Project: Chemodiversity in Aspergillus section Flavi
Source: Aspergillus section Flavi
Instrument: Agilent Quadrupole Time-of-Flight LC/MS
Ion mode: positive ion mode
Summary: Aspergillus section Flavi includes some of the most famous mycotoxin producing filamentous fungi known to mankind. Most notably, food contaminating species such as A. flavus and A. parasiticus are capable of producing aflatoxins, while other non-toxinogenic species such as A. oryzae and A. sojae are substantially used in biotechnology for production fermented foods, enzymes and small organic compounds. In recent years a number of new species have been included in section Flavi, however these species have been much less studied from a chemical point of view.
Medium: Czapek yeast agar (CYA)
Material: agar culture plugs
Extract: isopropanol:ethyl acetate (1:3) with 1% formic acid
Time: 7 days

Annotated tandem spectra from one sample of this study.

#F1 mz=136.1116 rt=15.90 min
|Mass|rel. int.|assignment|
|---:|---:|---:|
|42.0329|23|C2H4N+|
|51.0229|12|C4H3+|
|53.0369|5||
|54.0339|4|C3H4N+|
|55.0546|14|C4H7+|
|66.0457|15||
|77.0383|100|C6H5+|
|79.0537|26|C6H7+|
|103.0526|9||
|120.0807|47|C8H10N+|
|121.0870|47||
ID: Composition C9H14N+; not identified further. Estimated probability 1.00.

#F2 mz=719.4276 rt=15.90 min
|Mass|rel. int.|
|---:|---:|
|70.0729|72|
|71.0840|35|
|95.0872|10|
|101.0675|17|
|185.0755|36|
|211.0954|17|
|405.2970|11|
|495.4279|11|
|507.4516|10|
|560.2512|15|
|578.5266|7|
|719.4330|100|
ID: No confident match or formula.

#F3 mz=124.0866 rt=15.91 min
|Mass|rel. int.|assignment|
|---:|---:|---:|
|42.0329|85|C2H4N+|
|59.0598|5|C2H7N2+|
|66.0337|7|C4H4N+|
|83.0599|70|C4H7N2+|
|107.0581|4||
|124.0863|100|C6H10N3+ precursor|
ID: Composition C6H10N3+; not identified further. Estimated probability 0.98.

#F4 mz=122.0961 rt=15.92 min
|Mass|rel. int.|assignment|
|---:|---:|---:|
|40.0247|9||
|41.0380|34|C3H5+|
|42.0322|17||
|51.0224|17|C4H3+|
|53.0379|37|C4H5+|
|55.0535|5|C4H7+|
|65.0360|11||
|66.0326|6||
|66.0446|5||
|67.0530|5||
|77.0378|100|C6H5+|
|78.0332|20|C5H4N+|
|79.0535|52|C6H7+|
|91.0525|9||
|92.0477|31||
|106.0646|37|C7H8N+|
|107.0716|27||
|120.0800|6||
ID: Ion C8H12N+, likely [M+H]+ of C8H11N; structure open. Estimated probability 0.99.
Structure candidates for C8H11N [M+H]+, most likely first: 2,4,6-Trimethylpyridine, Cc1cc(C)nc(C)c1 28% | 2,3,6-trimethylpyridine, Cc1ccc(C)c(C)n1 6% | 2,3,5-Trimethylpyridine, Cc1cnc(C)c(C)c1 4% | not listed 62%

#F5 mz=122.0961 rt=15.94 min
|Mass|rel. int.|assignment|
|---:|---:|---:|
|41.0384|19|C3H5+|
|51.0224|66|C4H3+|
|53.0374|53||
|54.0456|6||
|65.0386|26|C5H5+|
|66.0454|5||
|67.0406|4||
|68.0495|19|C4H6N+|
|77.0383|59|C6H5+|
|79.0418|17||
|79.0542|100|C6H7+|
|80.0494|37|C5H6N+|
|93.0699|7|C7H9+|
|106.0644|72|C7H8N+|
|120.0787|17||
ID: Composition C8H12N+; not identified further. Likely class: Pyridines and derivatives. Estimated probability 1.00.

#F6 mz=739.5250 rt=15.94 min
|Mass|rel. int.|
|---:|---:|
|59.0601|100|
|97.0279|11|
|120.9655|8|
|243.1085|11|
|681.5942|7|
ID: Not annotated.

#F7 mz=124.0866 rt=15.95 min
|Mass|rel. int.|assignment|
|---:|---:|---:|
|42.0331|100|C2H4N+|
|66.0328|6|C4H4N+|
|83.0600|67|C4H7N2+|
|107.0599|15|C6H7N2+|
|124.0865|74|C6H10N3+ precursor|
ID: Composition C6H10N3+; not identified further. Estimated probability 1.00.

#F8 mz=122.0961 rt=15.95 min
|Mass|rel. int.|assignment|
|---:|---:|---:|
|41.0379|2|C3H5+|
|53.0379|3|C4H5+|
|65.0379|3|C5H5+|
|77.0379|3|C6H5+|
|79.0541|16|C6H7+|
|80.0589|1||
|81.0696|8|C6H9+|
|106.0653|8|C7H8N+|
|107.0722|18|C7H9N+•|
|120.0788|2||
|122.0961|100|C8H12N+ precursor|
ID: Composition C8H12N+; not identified further. Estimated probability 1.00.

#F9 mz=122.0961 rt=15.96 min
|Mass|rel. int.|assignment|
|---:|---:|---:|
|40.0304|6||
|41.0379|15|C3H5+|
|42.0321|4||
|53.0380|55|C4H5+|
|54.0327|6|C3H4N+|
|55.0536|16|C4H7+|
|65.0382|22|C5H5+|
|66.0337|18|C4H4N+|
|66.0451|21||
|77.0380|100|C6H5+|
|78.0339|17|C5H4N+|
|79.0541|69|C6H7+|
|80.0486|12|C5H6N+|
|91.0408|11||
|106.0644|42|C7H8N+|
|120.0786|10||
ID: Composition C8H12N+; not identified further. Estimated probability 1.00.

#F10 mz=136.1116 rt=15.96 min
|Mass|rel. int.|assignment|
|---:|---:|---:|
|42.0325|17||
|65.0367|9||
|78.0334|6|C5H4N+|
|79.0537|28|C6H7+|
|80.0429|10||
|91.0403|7||
|104.0469|10||
|106.0646|27|C7H8N+|
|120.0798|100|C8H10N+|
|121.0874|61|C8H11N+•|
ID: Composition C9H14N+; not identified further. Estimated probability 1.00.

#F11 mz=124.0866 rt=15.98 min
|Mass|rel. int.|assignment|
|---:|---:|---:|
|42.0334|100|C2H4N+|
|83.0602|42|C4H7N2+|
|107.0600|10|C6H7N2+|
|124.0867|60|C6H10N3+ precursor|
ID: Composition C6H10N3+; not identified further. Estimated probability 1.00.

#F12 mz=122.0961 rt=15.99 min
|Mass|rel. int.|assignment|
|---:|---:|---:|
|41.0377|3|C3H5+|
|53.0381|8|C4H5+|
|55.0540|2|C4H7+|
|67.0546|1|C5H7+|
|77.0389|7|C6H5+|
|79.0537|27|C6H7+|
|81.0699|10|C6H9+|
|105.0693|2|C8H9+|
|106.0644|6|C7H8N+|
|107.0726|9|C7H9N+•|
|120.0806|3||
|122.0962|100|C8H12N+ precursor|
ID: Composition C8H12N+; not identified further. Estimated probability 1.00.

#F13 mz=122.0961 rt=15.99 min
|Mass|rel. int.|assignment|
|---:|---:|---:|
|41.0380|19|C3H5+|
|51.0225|7|C4H3+|
|52.0302|9||
|53.0375|31|C4H5+|
|64.0307|9||
|66.0332|11|C4H4N+|
|66.0449|5||
|67.0536|5|C5H7+|
|70.0644|5|C4H8N+|
|77.0379|100|C6H5+|
|79.0542|86|C6H7+|
|80.0493|10|C5H6N+|
|106.0648|68|C7H8N+|
|107.0717|9||
|120.0807|26||
ID: Ion C8H12N+, likely [M+H]+ of C8H11N; structure open. Estimated probability 0.99.
Structure candidates for C8H11N [M+H]+, most likely first: 2,4,6-Trimethylpyridine, Cc1cc(C)nc(C)c1 28% | 2,3,6-trimethylpyridine, Cc1ccc(C)c(C)n1 6% | 2,3,5-Trimethylpyridine, Cc1cnc(C)c(C)c1 4% | not listed 62%

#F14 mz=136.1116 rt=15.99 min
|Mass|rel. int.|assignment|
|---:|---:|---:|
|41.0370|17||
|77.0374|54|C6H5+|
|79.0540|50|C6H7+|
|80.0475|23||
|106.0638|23||
|120.0809|100|C8H10N+|
|121.0878|30|C8H11N+•|
ID: Composition C9H14N+; not identified further. Estimated probability 1.00.

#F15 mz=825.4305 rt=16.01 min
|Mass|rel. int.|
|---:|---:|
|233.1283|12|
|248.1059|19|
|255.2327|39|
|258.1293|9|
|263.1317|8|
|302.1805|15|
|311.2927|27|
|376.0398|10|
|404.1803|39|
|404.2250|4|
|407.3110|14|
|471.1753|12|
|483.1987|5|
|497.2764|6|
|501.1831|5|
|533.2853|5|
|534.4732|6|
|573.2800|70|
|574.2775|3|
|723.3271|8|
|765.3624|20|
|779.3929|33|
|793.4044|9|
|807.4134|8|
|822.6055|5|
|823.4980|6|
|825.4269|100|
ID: No annotation.

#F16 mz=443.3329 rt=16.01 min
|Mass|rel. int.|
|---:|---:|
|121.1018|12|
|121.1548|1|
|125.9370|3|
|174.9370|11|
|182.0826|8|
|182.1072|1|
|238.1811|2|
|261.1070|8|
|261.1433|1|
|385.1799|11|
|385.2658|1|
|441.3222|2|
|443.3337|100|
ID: Not annotated.

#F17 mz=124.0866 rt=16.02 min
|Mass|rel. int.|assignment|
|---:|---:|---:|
|42.0334|93|C2H4N+|
|66.0336|10|C4H4N+|
|83.0602|56|C4H7N2+|
|107.0589|8||
|124.0868|100|C6H10N3+ precursor|
ID: Composition C6H10N3+; not identified further. Estimated probability 1.00.

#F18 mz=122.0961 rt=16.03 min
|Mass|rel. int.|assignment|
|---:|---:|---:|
|41.0365|2||
|42.0333|4|C2H4N+|
|51.0209|1||
|53.0379|9|C4H5+|
|55.0544|4|C4H7+|
|77.0380|3|C6H5+|
|78.0406|2||
|79.0539|27|C6H7+|
|81.0698|11|C6H9+|
|82.0654|3|C5H8N+|
|94.0647|2|C6H8N+|
|105.0687|2|C8H9+|
|106.0648|7|C7H8N+|
|107.0732|12|C7H9N+•|
|108.0765|1||
|120.0791|2||
|122.0965|100|C8H12N+ precursor|
ID: Composition C8H12N+; not identified further. Likely class: Pyridines and derivatives. Estimated probability 1.00.
